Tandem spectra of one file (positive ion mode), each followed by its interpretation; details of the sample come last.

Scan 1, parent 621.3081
    215.1426/76 = C15H19O+
    223.0514/68 = C11H12O3P+
    271.2053/139 = C19H27O+
    279.1141/120 = C15H20O3P+
    335.1764/92 = C19H28O3P+
    377.0906/48 = C15H23O7P2+
    433.1530/306 = C19H31O7P2+
    453.1216/76 = C21H27O7P2+
    509.1848/163 = C25H35O7P2+
    621.3096/1000 = precursor
Annotation: Likely formula C33H50O7P2 ([M+H]+, ion C33H51O7P2+). Class: Benzene and substituted derivatives. Confidence 0.96. Retention time: 36.9 min.
Structure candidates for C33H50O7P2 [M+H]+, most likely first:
  CC(C)(C)c1ccc(OP2OCC3(CO2)COP(=O)(Oc2ccc(C(C)(C)C)cc2C(C)(C)C)OC3)c(C(C)(C)C)c1: 30%
  CC(C)(C)c1ccc(OP2(=O)OCC3(CO2)COP(=O)(c2ccc(C(C)(C)C)cc2C(C)(C)C)OC3)c(C(C)(C)C)c1 (in silico): 4%
  none of these: 66%

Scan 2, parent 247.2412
    95.0854/57 = C7H11+
    107.0854/52 = C8H11+
    109.1010/47 = C8H13+
    121.1010/125 = C9H13+
    135.1166/199 = C10H15+
    149.1322/158 = C11H17+
    163.1478/101 = C12H19+
    177.1634/62 = C13H21+
    191.1791/56 = C14H23+
    247.2415/1000 = precursor
Annotation: Composition C18H31+; not identified further. Confidence 1.00. Retention time: 37.0 min.

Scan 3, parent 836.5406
    95.0852/100 = C7H11+
    124.9371/110
    142.9478/94
    184.0728/177
    207.9974/86
    341.3041/178 = C21H41O3+
    509.2027/1000
    651.5342/336
    735.4809/63
    749.5011/91
Annotation: Lipid: PS 40:6 (C46H78NO10P, [M+H]+). Retention time: 37.6 min.

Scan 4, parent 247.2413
    95.0855/56 = C7H11+
    107.0854/54 = C8H11+
    109.1010/43 = C8H13+
    121.1011/124 = C9H13+
    135.1167/190 = C10H15+
    149.1323/148 = C11H17+
    163.1479/95 = C12H19+
    177.1635/64 = C13H21+
    191.1792/51 = C14H23+
    247.2416/1000 = precursor
Annotation: Composition C18H31+; not identified further. Confidence 1.00. Retention time: 38.1 min.

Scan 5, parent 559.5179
    109.1010/141 = C8H13+
    245.2256/140 = C18H29+
    263.2364/181 = C18H31O+
    416.3878/339 = C28H50NO+
    430.4034/334 = C29H52NO+
    507.4554/193
    524.4816/576 = C36H62NO+
    525.4649/710
    542.4924/1000 = C36H64NO2+
    559.5159/140 = precursor
Annotation: Best ion formula, uncertain: C36H67N2O2+. Confidence 0.81. Retention time: 38.4 min.

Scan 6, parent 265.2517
    95.0855/182 = C7H11+
    97.1011/183 = C7H13+
    109.1011/151 = C8H13+
    111.0803/89 = C7H11O+
    111.1168/106 = C8H15+
    121.1011/117 = C9H13+
    135.1167/148 = C10H15+
    149.1323/112 = C11H17+
    247.2417/217 = C18H31+
    265.2521/1000 = precursor
Annotation: Composition C18H33O+; not identified further. Class: Fatty Acyls. Confidence 1.00. Retention time: 39.1 min.

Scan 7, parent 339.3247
    95.0855/1000 = C7H11+
    97.1011/572 = C7H13+
    109.1011/719 = C8H13+
    111.1168/281 = C8H15+
    123.1167/415 = C9H15+
    137.1323/192 = C10H17+
    151.1481/80 = C11H19+
    267.2679/276 = C18H35O+
    285.2784/820 = C18H37O2+
    339.3246/921 = precursor
Annotation: Composition C22H43O2+; not identified further. Confidence 0.98. Retention time: 39.3 min.

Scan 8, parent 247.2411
    95.0854/138 = C7H11+
    107.0853/138 = C8H11+
    109.1010/102 = C8H13+
    121.1010/282 = C9H13+
    135.1165/427 = C10H15+
    149.1322/334 = C11H17+
    163.1477/205 = C12H19+
    177.1633/124 = C13H21+
    191.1788/100 = C14H23+
    247.2414/1000 = precursor
Annotation: Composition C18H31+; not identified further. Confidence 1.00. Retention time: 39.8 min.

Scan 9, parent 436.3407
    95.0855/1000 = C7H11+
    97.1011/734 = C7H13+
    98.9841/627
    109.1011/881 = C8H13+
    111.1168/534 = C8H15+
    123.1166/665 = C9H15+
    137.1322/405 = C10H17+
    319.3351/310 = C23H43+
    329.3195/725 = C24H41+
    347.3304/654 = C24H43O+
Annotation: Best ion formula, uncertain: C26H46NO4+. Another ion of the same compound would help confirm this. Confidence 0.56. Retention time: 40.2 min.

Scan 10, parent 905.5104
    120.9659/61
    203.0516/34
    207.9975/248
    265.0073/39
    283.0184/1000 = C6H13NaO9P+
    337.2733/24
    339.2892/59 = C21H39O3+
    623.5006/70
    645.4854/135
    720.5019/83
Annotation: Likely formula C47H79O13P ([M+Na]+, ion C47H79NaO13P+). Class: Glycerophospholipids. Confidence 0.98. Retention time: 40.8 min.

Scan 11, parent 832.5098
    95.0851/32
    133.1004/33
    184.0730/1000 = C5H15NO4P+
    392.0033/29
    463.2153/56
    589.7181/29
    647.5042/104 = C43H67O4+
    699.7309/31
    745.4742/136
    832.5018/55 = precursor
Annotation: Likely formula C46H74NO10P ([M+H]+, ion C46H75NO10P+). Class: Glycerophospholipids. Confidence 0.90. Retention time: 41.1 min.

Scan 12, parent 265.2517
    95.0855/78 = C7H11+
    97.1011/87 = C7H13+
    109.1011/70 = C8H13+
    111.1168/56 = C8H15+
    121.1011/52 = C9H13+
    123.1166/39 = C9H15+
    135.1166/67 = C10H15+
    149.1322/56 = C11H17+
    247.2418/170 = C18H31+
    265.2522/1000 = precursor
Annotation: Composition C18H33O+; not identified further. Class: Fatty Acyls. Confidence 1.00. Retention time: 41.2 min.

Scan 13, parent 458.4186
    98.0963/93 = C6H12N+
    114.0911/32
    116.1068/49 = C6H14NO+
    156.1379/336 = C9H18NO+
    174.1484/1000 = C9H20NO2+
    192.1588/22
    325.3092/500 = C21H41O2+
    440.4081/31
    458.4195/207 = precursor
Annotation: Likely formula C27H55NO4 ([M+H]+, ion C27H56NO4+). Class: Fatty Acyls. Confidence 0.94. Retention time: 41.4 min.
Structure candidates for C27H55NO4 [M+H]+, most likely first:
  CCCCCCCCCCCCCCCCCC(=O)OC(C)CN(CC(C)O)CC(C)O (in silico): 10%
  none of these: 90%

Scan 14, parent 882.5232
    91.0542/463 = C7H7+
    93.0698/361 = C7H9+
    105.0697/349 = C8H9+
    119.0855/400 = C9H11+
    131.0854/510 = C10H11+
    145.1008/328 = C11H13+
    207.9977/359
    697.5149/969
    795.4816/665
    824.4922/1000
Annotation: Lipid: PS 44:11 (C50H76NO10P, [M+H]+). Retention time: 41.4 min.

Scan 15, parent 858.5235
    91.0540/51 = C7H7+
    93.0696/61 = C7H9+
    110.0214/43 = C3H5NNaO2+
    117.0695/44 = C9H9+
    120.9660/168
    131.0853/45 = C10H11+
    184.0733/61
    207.9977/1000 = C3H8NNaO6P+
    651.5333/176
    673.5162/498
Annotation: Likely formula C46H78NO10P ([M+Na]+, ion C46H78NNaO10P+). Class: Glycerophospholipids. Confidence 0.96. Retention time: 41.5 min.

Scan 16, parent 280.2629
    95.0855/72 = C7H11+
    109.1011/83 = C8H13+
    123.1167/59 = C9H15+
    128.1068/52 = C7H14NO+
    149.1324/56 = C11H17+
    165.1635/61 = C12H21+
    179.1793/57 = C13H23+
    245.2260/423 = C18H29+
    263.2368/669 = C18H31O+
    280.2631/1000 = precursor
Annotation: Composition C18H34NO+; not identified further. Class: Fatty Acyls. Confidence 1.00. Retention time: 41.7 min.

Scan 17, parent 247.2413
    95.0854/127 = C7H11+
    107.0854/130 = C8H11+
    109.1010/102 = C8H13+
    121.1010/272 = C9H13+
    135.1166/416 = C10H15+
    149.1322/292 = C11H17+
    163.1478/168 = C12H19+
    177.1635/119 = C13H21+
    191.1790/90 = C14H23+
    247.2415/1000 = precursor
Annotation: Composition C18H31+; not identified further. Confidence 1.00. Retention time: 41.9 min.

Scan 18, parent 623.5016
    91.0543/646 = C7H7+
    93.0699/481 = C7H9+
    95.0855/824 = C7H11+
    105.0698/478 = C8H9+
    109.1011/615 = C8H13+
    117.0698/504 = C9H9+
    119.0854/538 = C9H11+
    131.0853/639 = C10H11+
    145.1010/404 = C11H13+
    623.5026/1000 = precursor
Annotation: Likely formula C41H68O5 ([M+H-H2O]+, ion C41H67O4+). Class: Glycerolipids. Confidence 0.96. Retention time: 42.2 min.

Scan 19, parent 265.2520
    95.0854/133 = C7H11+
    97.1011/156 = C7H13+
    109.1010/117 = C8H13+
    111.0803/64 = C7H11O+
    111.1167/77 = C8H15+
    121.1010/87 = C9H13+
    135.1166/122 = C10H15+
    149.1322/85 = C11H17+
    247.2415/203 = C18H31+
    265.2520/1000 = precursor
Annotation: Composition C18H33O+; not identified further. Class: Fatty Acyls. Confidence 1.00. Retention time: 42.5 min.

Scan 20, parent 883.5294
    199.1491/87
    213.1631/77 = C16H21+
    269.2257/207 = C20H29+
    293.2255/333 = C22H29+
    311.2365/554 = C22H31O+
    313.2732/1000 = C19H37O3+
    367.2610/833 = C18H40O5P+
    385.2715/91
    623.5021/537
    641.5146/99 = C41H69O5+
Annotation: [M+H]+ of PI 38:6, C47H79O13P. Confidence 0.95. Retention time: 42.5 min.

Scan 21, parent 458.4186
    98.0964/28
    116.1069/23
    156.1381/134 = C9H18NO+
    174.1486/1000 = C9H20NO2+
    325.3095/498 = C21H41O2+
    440.4094/46 = C27H54NO3+
    458.4200/753 = precursor
Annotation: Likely formula C27H55NO4 ([M+H]+, ion C27H56NO4+). Class: Fatty Acyls. Confidence 0.94. Retention time: 42.5 min.
Structure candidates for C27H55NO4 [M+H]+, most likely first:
  CCCCCCCCCCCCCCCCCC(=O)OC(C)CN(CC(C)O)CC(C)O (in silico): 10%
  none of these: 90%

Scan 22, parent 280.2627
    95.0855/76 = C7H11+
    109.1011/86 = C8H13+
    123.1167/57 = C9H15+
    135.1168/51 = C10H15+
    149.1324/58 = C11H17+
    165.1636/60 = C12H21+
    179.1793/53 = C13H23+
    245.2261/424 = C18H29+
    263.2368/671 = C18H31O+
    280.2631/1000 = precursor
Annotation: Composition C18H34NO+; not identified further. Class: Fatty Acyls. Confidence 1.00. Retention time: 42.8 min.

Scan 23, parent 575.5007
    95.0854/699 = C7H11+
    97.1010/162 = C7H13+
    109.1010/467 = C8H13+
    121.1009/161 = C9H13+
    123.1166/327 = C9H15+
    135.1165/124 = C10H15+
    137.1321/130 = C10H17+
    239.2361/135 = C16H31O+
    263.2362/179 = C18H31O+
    575.5019/1000 = precursor
Annotation: Composition C37H67O4+; not identified further. Class: Glycerolipids. Confidence 0.99. Retention time: 44.2 min.

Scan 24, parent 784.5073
    184.0730/1000 = C5H15NO4P+
    185.0766/75
    207.9969/69
    219.1754/95
    220.1783/47
    313.2729/149 = C19H37O3+
    489.3806/38
    595.3196/38
    599.5036/156 = C39H67O4+
    686.4248/184
Annotation: Likely formula C42H74NO10P ([M+H]+, ion C42H75NO10P+). Class: Glycerophospholipids. Confidence 0.98. Retention time: 44.7 min.

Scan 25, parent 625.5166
    91.0542/369 = C7H7+
    93.0698/354 = C7H9+
    95.0855/696 = C7H11+
    105.0699/347 = C8H9+
    109.1011/395 = C8H13+
    119.0854/373 = C9H11+
    131.0853/408 = C10H11+
    339.2891/459 = C21H39O3+
    341.3044/1000 = C21H41O3+
    625.5184/448 = precursor
Annotation: Likely formula C41H70O5 ([M+H-H2O]+, ion C41H69O4+). Class: Glycerolipids. Confidence 0.95. Retention time: 46.6 min.

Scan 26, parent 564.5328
    95.0854/21
    109.1010/20
    121.1010/30
    135.1166/25
    252.2680/294 = C17H34N+
    264.2681/1000 = C18H34N+
    282.2787/245 = C18H36NO+
    300.2896/26
    546.5233/63 = C36H68NO2+
Annotation: Fragments are those of a ceramide. Mass fits Cer 18:1;O2/18:1, C36H69NO3, as [M+H]+. Double-bond positions are not determined. Retention time: 46.9 min.

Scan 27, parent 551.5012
    95.0855/498 = C7H11+
    97.1011/164 = C7H13+
    109.1010/367 = C8H13+
    111.1168/54 = C8H15+
    123.1166/226 = C9H15+
    137.1323/102 = C10H17+
    151.1481/44 = C11H19+
    221.2260/57 = C16H29+
    239.2366/281 = C16H31O+
    551.5029/1000 = precursor
Annotation: Composition C35H67O4+; not identified further. Class: Glycerolipids. Confidence 1.00. Retention time: 47.7 min.

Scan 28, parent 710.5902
    252.2683/116 = C17H34N+
    264.2684/1000 = C18H34N+
    282.2789/110 = C18H36NO+
    284.2946/27
    530.5297/25
    532.5448/37
    548.5399/34
Annotation: Likely formula C42H81NO8 ([M+H-H2O]+, ion C42H80NO7+). Class: Sphingolipids. Confidence 0.99. Retention time: 47.9 min.

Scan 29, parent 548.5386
    252.2681/128 = C17H34N+
    264.2682/1000 = C18H34N+
    282.2788/220 = C18H36NO+
    284.2945/27
    548.5404/21 = precursor
Annotation: Level 3: Cer 18:1;O2/18:0 | C36H71NO3 | [M+H-H2O]+. Retention time: 48.0 min.

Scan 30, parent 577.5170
    95.0855/884 = C7H11+
    97.1011/383 = C7H13+
    109.1011/605 = C8H13+
    111.1167/131 = C8H15+
    121.1011/238 = C9H13+
    123.1167/285 = C9H15+
    135.1166/222 = C10H15+
    239.2365/164 = C16H31O+
    265.2521/260 = C18H33O+
    577.5187/1000 = precursor
Annotation: Composition C37H69O4+; not identified further. Class: Glycerolipids. Confidence 1.00. Retention time: 48.2 min.

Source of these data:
Organism or sample type: Mus musculus
MS platform: LTQ Orbitrap Velos
Study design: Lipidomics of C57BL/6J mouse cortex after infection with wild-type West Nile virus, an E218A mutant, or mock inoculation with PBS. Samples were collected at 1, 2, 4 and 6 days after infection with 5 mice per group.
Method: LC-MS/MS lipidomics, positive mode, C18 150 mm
Extract: MPLEx chloroform/methanol, lipid phase
Time: 6 days
Strain: C57BL/6J
Treatment: wild-type West Nile virus
Material: brain cortex
Title: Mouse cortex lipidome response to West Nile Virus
